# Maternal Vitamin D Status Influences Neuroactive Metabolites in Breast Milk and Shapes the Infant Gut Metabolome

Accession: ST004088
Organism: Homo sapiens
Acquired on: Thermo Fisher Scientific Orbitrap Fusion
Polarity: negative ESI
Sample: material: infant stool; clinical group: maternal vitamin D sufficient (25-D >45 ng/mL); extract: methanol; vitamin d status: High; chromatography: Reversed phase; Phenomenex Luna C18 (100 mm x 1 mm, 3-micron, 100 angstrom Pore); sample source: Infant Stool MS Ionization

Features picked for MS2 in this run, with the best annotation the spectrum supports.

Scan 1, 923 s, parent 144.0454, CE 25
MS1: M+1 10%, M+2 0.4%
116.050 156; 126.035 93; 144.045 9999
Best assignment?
Ion C9H6NO-, likely [M-H]- of C9H7NO; structure open. (p = 0.99).
Ranked candidates for C9H7NO [M-H]-: Indole-3-carboxaldehyde, O=Cc1c[nH]c2ccccc12: 32%; something else: 68%
Fragment ions: 116.050: C8H6N- (CO lost); 144.045: C9H6NO- (precursor)

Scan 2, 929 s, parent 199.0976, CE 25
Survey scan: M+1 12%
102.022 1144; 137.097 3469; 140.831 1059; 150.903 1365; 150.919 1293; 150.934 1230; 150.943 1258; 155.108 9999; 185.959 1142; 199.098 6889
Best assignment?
Ion C10H15O4-, likely [M-H]- of C10H16O4; structure open. (p = 0.96).
Ranked candidates for C10H16O4 [M-H]-: 2,7-dimethyloct-4-enedioic acid, CC(CC=CCC(C)C(=O)O)C(=O)O: 20%; something else: 80%
Fragment ions: 137.097: C9H13O- (CH2O3 lost); 155.108: C9H15O2- (CO2 lost); 199.098: C10H15O4- (precursor)

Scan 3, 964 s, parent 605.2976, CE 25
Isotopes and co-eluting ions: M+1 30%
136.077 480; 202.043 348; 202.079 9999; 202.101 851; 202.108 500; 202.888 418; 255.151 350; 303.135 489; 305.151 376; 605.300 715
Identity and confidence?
Formula only (level 4): ion C23H47FN4O11P-; adduct uncertain.
Fragment ions: 136.077: C8H10NO-; 605.300: C23H47FN4O11P- (precursor)

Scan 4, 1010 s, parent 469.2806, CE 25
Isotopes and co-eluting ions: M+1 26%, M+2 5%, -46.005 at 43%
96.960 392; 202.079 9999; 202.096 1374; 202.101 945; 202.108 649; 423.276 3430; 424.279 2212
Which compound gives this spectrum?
Composition C25H41O8-; not identified further. (p = 0.98)

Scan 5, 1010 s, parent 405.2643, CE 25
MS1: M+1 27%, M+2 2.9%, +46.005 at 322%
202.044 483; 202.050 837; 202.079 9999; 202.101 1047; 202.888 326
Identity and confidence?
Ion C24H37O5-, likely [M-H]- of C24H38O5; structure open. (p = 0.96).
Ranked candidates for C24H38O5 [M-H]-: 7-Ketodeoxycholic acid, CC(CCC(=O)O)C1CCC2C3C(=O)CC4CC(O)CCC4(C)C3CC(O)C12C: 18%; something else: 82%

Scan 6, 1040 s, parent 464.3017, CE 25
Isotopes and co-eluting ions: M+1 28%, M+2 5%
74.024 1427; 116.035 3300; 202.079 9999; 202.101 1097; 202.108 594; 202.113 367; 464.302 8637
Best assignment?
C26H42NO6- fits the precursor and fragments; [M-H]- of C26H43NO6. Structure not assigned.
Fragment ions: 74.024: C2H4NO2-; 116.035: C4H6NO3-; 464.302: C26H42NO6- (precursor)

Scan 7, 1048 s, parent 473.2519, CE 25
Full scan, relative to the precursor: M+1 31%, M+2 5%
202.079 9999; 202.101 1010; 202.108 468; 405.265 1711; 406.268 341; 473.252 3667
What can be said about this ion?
Composition C25H38NaO7-; not identified further. This ion alone may not settle the call. (p = 0.91).
Fragment ions: 405.265: C24H37O5- (CHNaO2 lost); 473.252: C25H38NaO7- (precursor)

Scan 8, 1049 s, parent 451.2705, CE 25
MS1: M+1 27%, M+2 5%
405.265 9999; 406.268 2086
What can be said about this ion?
Composition C25H39O7-; not identified further. (p = 0.93).
Fragment ions: 405.265: C24H37O5- (CH2O2 lost)

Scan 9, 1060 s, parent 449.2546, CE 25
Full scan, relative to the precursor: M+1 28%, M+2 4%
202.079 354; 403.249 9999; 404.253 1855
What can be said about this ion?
Composition C25H37O7-; not identified further. Likely class: Steroids and steroid derivatives. (p = 0.96).
Fragment ions: 403.249: C24H35O5- (CH2O2 lost)

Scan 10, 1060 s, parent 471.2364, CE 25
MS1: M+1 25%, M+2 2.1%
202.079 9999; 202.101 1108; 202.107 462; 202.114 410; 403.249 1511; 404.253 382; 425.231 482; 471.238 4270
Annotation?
Composition C25H36NaO7-; not identified further. This ion alone may not settle the call. (p = 0.94).
Fragment ions: 403.249: C24H35O5- (CHNaO2 lost); 425.231: C24H34NaO5- (CH2O2 lost); 471.238: C25H36NaO7- (precursor)

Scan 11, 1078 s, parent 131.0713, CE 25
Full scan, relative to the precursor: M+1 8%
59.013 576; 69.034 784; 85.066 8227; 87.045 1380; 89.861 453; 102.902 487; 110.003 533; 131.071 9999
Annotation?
Composition C6H11O3-; not identified further. (p = 1.00).
Fragment ions: 59.013: C2H3O2- (C4H8O lost); 69.034: C4H5O- (C2H6O2 lost); 85.066: C5H9O- (CH2O2 lost); 87.045: C4H7O2- (C2H4O lost); 131.071: C6H11O3- (precursor)

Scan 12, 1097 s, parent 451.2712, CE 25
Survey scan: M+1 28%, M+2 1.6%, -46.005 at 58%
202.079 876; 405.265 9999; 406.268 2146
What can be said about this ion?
Composition C25H39O7-; not identified further. (p = 0.93).
Fragment ions: 405.265: C24H37O5- (CH2O2 lost)

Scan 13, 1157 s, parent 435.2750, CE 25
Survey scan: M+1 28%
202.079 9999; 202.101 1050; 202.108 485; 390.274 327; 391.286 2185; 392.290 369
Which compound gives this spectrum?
Composition C25H39O6-; not identified further. (p = 0.90)

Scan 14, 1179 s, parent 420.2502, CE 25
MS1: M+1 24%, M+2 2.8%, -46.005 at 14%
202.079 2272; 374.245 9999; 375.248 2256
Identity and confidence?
Ion formula probably C22H34N3O5-. (p = 0.57).
Fragment ions: 374.245: C21H32N3O3- (CH2O2 lost)

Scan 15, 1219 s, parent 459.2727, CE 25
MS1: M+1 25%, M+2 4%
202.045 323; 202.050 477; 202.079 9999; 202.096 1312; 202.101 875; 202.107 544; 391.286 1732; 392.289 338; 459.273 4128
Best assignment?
Composition C25H40NaO6-; not identified further. This ion alone may not settle the call. (p = 0.96).
Fragment ions: 391.286: C24H39O4- (CHNaO2 lost); 459.273: C25H40NaO6- (precursor)

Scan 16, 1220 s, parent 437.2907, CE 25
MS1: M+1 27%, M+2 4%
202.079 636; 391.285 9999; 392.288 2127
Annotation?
Composition C25H41O6-; not identified further. Likely class: Steroids and steroid derivatives. (p = 0.98).
Fragment ions: 391.285: C24H39O4- (CH2O2 lost)

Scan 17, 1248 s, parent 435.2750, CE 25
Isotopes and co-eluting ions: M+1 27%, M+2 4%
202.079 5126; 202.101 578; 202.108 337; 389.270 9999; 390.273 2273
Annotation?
Composition C25H39O6-; not identified further. Likely class: Steroids and steroid derivatives. (p = 0.90).
Fragment ions: 389.270: C24H37O4- (CH2O2 lost)

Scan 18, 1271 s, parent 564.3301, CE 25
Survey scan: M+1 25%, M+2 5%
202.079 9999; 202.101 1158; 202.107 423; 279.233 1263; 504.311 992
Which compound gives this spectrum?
LPC 18:2, C26H50NO7P, [M+HCOO]-; lysophosphatidylcholine by its class-specific fragments.
Fragment ions: 279.233: C18H31O2-

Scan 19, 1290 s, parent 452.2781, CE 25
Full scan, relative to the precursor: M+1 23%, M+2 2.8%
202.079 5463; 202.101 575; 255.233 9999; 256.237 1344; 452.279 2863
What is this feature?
Level 3: LPE 16:0 | C21H44NO7P | [M-H]-. The spectrum gives chain length, not branching or attachment site.
Fragment ions: 255.233: C16H31O2-; 452.279: C21H43NO7P- (precursor)

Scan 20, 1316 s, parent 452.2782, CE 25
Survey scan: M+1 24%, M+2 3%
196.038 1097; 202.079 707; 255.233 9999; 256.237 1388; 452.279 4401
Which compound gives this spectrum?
lysophosphatidylethanolamine; LPE 16:0; C21H44NO7P; [M-H]-.
Fragment ions: 196.038: C5H11NO5P-; 255.233: C16H31O2-; 452.279: C21H43NO7P- (precursor)

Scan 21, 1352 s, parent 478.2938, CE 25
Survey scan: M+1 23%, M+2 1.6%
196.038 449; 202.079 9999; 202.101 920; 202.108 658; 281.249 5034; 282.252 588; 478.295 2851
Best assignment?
lysophosphatidylethanolamine; LPE 18:1; C23H46NO7P; [M-H]-. The chain is known only by its carbons and double bonds.
Fragment ions: 196.038: C5H11NO5P-; 281.249: C18H33O2-; 478.295: C23H45NO7P- (precursor)

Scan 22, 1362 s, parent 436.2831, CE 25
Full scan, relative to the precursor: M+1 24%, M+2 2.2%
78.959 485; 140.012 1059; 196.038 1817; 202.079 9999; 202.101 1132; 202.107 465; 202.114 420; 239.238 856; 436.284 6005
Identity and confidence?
Level 4: C21H44NO6P | [M-H]-.
Fragment ions: 78.959: O3P-; 140.012: C2H7NO4P-; 196.038: C5H11NO5P-; 239.238: C16H31O-; 436.284: C21H43NO6P- (precursor)

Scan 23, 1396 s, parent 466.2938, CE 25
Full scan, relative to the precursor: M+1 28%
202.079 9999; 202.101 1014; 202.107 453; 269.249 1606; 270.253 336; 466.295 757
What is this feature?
Level 3: LPE 17:0 | C22H46NO7P | [M-H]-. The spectrum gives chain length, not branching or attachment site.

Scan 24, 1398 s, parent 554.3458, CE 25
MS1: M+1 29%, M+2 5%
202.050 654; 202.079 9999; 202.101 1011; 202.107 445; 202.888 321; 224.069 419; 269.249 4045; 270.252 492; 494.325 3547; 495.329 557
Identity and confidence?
Fragments are those of a lysophosphatidylcholine. Mass fits LPC 17:0, C25H52NO7P, as [M+HCOO]-.
Fragment ions: 202.050: C11H8NO3-; 224.069: C7H15NO5P-; 269.249: C17H33O2-; 494.325: C24H49NO7P- (C2H4O2 lost)

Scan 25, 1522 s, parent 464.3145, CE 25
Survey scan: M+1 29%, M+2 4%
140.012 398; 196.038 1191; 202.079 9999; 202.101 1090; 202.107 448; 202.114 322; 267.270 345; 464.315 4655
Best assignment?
C23H47NO6P- fits the precursor and fragments; [M-H]- of C23H48NO6P. Structure not assigned.
Fragment ions: 196.038: C5H11NO5P-; 464.315: C23H47NO6P- (precursor)
